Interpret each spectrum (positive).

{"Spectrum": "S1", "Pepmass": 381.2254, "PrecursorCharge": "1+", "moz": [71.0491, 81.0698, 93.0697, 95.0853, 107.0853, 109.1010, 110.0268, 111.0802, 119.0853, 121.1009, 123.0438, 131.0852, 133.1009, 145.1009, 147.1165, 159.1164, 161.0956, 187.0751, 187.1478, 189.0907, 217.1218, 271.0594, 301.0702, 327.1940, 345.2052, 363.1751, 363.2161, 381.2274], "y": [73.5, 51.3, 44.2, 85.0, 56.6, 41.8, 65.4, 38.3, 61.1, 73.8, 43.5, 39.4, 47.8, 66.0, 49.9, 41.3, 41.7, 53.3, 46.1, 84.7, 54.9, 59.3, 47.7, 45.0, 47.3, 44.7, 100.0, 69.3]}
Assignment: The ion is C21H33O6+. Estimated probability 0.99. Retention time: 4.0 min.
Peak formulas, by exact mass: 71.0491 C4H7O+; 81.0698 C6H9+; 93.0697 C7H9+; 95.0853 C7H11+; 107.0853 C8H11+; 109.1010 C8H13+; 111.0802 C7H11O+; 119.0853 C9H11+; 123.0438 C7H7O2+; 131.0852 C10H11+; 145.1009 C11H13+; 147.1165 C11H15+; 159.1164 C12H15+; 161.0956 C11H13O+; 187.0751 C12H11O2+ (loss of C9H22O4); 187.1478 C14H19+ (loss of C7H14O6); 189.0907 C12H13O2+ (loss of C9H20O4); 217.1218 C14H17O2+ (loss of C7H16O4); 327.1940 C21H27O3+ (loss of 3 H2O); 345.2052 C21H29O4+ (loss of 2 H2O); 363.2161 C21H31O5+ (loss of H2O); 381.2274 C21H33O6+ precursor

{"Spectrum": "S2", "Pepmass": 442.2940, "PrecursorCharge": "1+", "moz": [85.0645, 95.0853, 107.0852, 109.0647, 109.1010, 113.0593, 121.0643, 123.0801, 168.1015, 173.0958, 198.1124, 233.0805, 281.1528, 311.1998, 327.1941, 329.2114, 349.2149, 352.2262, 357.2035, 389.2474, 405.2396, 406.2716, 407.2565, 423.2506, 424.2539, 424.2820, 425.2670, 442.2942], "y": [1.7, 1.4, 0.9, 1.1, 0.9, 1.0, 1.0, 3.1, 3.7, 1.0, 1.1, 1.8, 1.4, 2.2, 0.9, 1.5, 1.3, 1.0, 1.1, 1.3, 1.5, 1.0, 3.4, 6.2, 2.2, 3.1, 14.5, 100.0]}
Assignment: The ion is C27H40NO4+. Estimated probability 0.98. Retention time: 4.1 min.
Peak formulas, by exact mass: 85.0645 C5H9O+; 95.0853 C7H11+; 107.0852 C8H11+; 109.0647 C7H9O+; 109.1010 C8H13+; 113.0593 C6H9O2+; 121.0643 C8H9O+; 123.0801 C8H11O+; 168.1015 C9H14NO2+; 173.0958 C12H13O+; 198.1124 C10H16NO3+; 233.0805 C13H13O4+; 281.1528 C19H21O2+ (loss of C8H19NO2); 311.1998 C21H27O2+ (loss of C6H13NO2); 327.1941 C21H27O3+ (loss of C6H13NO); 349.2149 C24H29O2+ (loss of C3H11NO2); 352.2262 C23H30NO2+ (loss of C4H10O2); 389.2474 C27H33O2+ (loss of 2 H2O + NH3); 407.2565 C27H35O3+ (loss of H2O + NH3); 425.2670 C27H37O4+ (loss of NH3); 442.2942 C27H40NO4+ precursor

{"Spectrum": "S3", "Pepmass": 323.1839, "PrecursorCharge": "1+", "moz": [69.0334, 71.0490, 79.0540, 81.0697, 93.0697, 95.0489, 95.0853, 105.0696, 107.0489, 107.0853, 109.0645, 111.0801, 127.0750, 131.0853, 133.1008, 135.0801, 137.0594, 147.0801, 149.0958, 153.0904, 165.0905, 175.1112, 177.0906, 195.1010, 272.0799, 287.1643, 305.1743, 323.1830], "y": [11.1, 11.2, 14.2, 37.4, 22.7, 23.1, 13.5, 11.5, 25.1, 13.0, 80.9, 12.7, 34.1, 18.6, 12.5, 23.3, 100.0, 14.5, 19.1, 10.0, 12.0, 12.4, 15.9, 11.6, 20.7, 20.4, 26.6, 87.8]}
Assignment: The ion is C18H27O5+. Estimated probability 0.99. Retention time: 4.1 min.
Peak formulas, by exact mass: 69.0334 C4H5O+; 71.0490 C4H7O+; 79.0540 C6H7+; 81.0697 C6H9+; 93.0697 C7H9+; 95.0489 C6H7O+; 95.0853 C7H11+; 105.0696 C8H9+; 107.0489 C7H7O+; 107.0853 C8H11+; 109.0645 C7H9O+; 111.0801 C7H11O+; 127.0750 C7H11O2+ (loss of C11H16O3); 131.0853 C10H11+ (loss of C8H16O5); 135.0801 C9H11O+ (loss of C9H16O4); 137.0594 C8H9O2+ (loss of C10H18O3); 147.0801 C10H11O+ (loss of C8H16O4); 149.0958 C10H13O+ (loss of C8H14O4); 153.0904 C9H13O2+ (loss of C9H14O3); 165.0905 C10H13O2+ (loss of C8H14O3); 175.1112 C12H15O+ (loss of C6H12O4); 177.0906 C11H13O2+ (loss of C7H14O3); 195.1010 C11H15O3+ (loss of C7H12O2); 287.1643 C18H23O3+ (loss of 2 H2O); 305.1743 C18H25O4+ (loss of H2O); 323.1830 C18H27O5+ precursor

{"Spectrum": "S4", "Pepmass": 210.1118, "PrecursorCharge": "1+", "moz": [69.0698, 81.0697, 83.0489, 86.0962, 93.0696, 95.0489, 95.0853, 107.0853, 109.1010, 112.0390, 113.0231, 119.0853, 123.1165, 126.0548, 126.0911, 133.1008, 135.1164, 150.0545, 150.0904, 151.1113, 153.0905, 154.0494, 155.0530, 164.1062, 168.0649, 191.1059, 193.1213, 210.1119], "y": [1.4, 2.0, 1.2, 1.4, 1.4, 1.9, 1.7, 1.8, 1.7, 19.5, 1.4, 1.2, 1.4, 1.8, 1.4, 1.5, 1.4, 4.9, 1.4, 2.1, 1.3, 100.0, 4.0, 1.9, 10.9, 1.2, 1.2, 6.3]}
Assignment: Likely formula C11H15NO3 ([M+H]+, ion C11H16NO3+). Estimated probability 0.86. Retention time: 4.1 min.
Peak formulas, by exact mass: 112.0390 C5H6NO2+ (loss of C6H10O); 150.0545 C8H8NO2+ (loss of C3H8O); 154.0494 C7H8NO3+ (loss of C4H8); 168.0649 C8H10NO3+ (loss of C3H6); 210.1119 C11H16NO3+ precursor

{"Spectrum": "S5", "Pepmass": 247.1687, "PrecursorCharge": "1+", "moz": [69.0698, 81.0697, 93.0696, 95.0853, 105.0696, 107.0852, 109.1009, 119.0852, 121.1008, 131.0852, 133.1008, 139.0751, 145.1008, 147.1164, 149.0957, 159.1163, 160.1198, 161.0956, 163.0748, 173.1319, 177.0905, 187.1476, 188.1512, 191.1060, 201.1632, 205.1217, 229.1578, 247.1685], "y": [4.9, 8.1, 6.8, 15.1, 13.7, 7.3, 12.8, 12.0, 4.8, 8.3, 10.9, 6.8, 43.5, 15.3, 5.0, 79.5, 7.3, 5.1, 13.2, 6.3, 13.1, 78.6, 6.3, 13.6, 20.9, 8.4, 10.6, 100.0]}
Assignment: The ion is C16H23O2+. Estimated probability 1.00. Retention time: 4.1 min.
Peak formulas, by exact mass: 69.0698 C5H9+ (loss of C11H14O2); 81.0697 C6H9+ (loss of C10H14O2); 93.0696 C7H9+ (loss of C9H14O2); 95.0853 C7H11+ (loss of C9H12O2); 105.0696 C8H9+ (loss of C8H14O2); 107.0852 C8H11+ (loss of C8H12O2); 109.1009 C8H13+ (loss of C8H10O2); 119.0852 C9H11+ (loss of C7H12O2); 131.0852 C10H11+ (loss of C6H12O2); 139.0751 C8H11O2+ (loss of C8H12); 145.1008 C11H13+ (loss of C5H10O2); 147.1164 C11H15+ (loss of C5H8O2); 149.0957 C10H13O+ (loss of C6H10O); 159.1163 C12H15+ (loss of C4H8O2); 161.0956 C11H13O+ (loss of C5H10O); 163.0748 C10H11O2+ (loss of C6H12); 173.1319 C13H17+ (loss of C3H6O2); 177.0905 C11H13O2+ (loss of C5H10); 187.1476 C14H19+ (loss of C2H4O2); 191.1060 C12H15O2+ (loss of C4H8); 201.1632 C15H21+ (loss of CH2O2); 205.1217 C13H17O2+ (loss of C3H6); 229.1578 C16H21O+ (loss of H2O); 247.1685 C16H23O2+ precursor

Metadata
Organism: Alternaria
MS platform: Q Exactive
Study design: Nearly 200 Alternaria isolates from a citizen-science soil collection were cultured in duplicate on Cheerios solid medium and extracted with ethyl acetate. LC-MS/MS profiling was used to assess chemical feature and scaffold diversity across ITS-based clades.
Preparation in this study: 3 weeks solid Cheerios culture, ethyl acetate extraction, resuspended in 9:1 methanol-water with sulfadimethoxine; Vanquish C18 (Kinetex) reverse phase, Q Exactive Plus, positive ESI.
Sample: time: 3 weeks; material: fungal culture extract; extract: ethyl acetate; method: C18 reverse phase, positive ESI, Q Exactive
Study: Chemical and Genetic Fungal Diversity
Keywords: LCMS, ALTERNARIA
Accession: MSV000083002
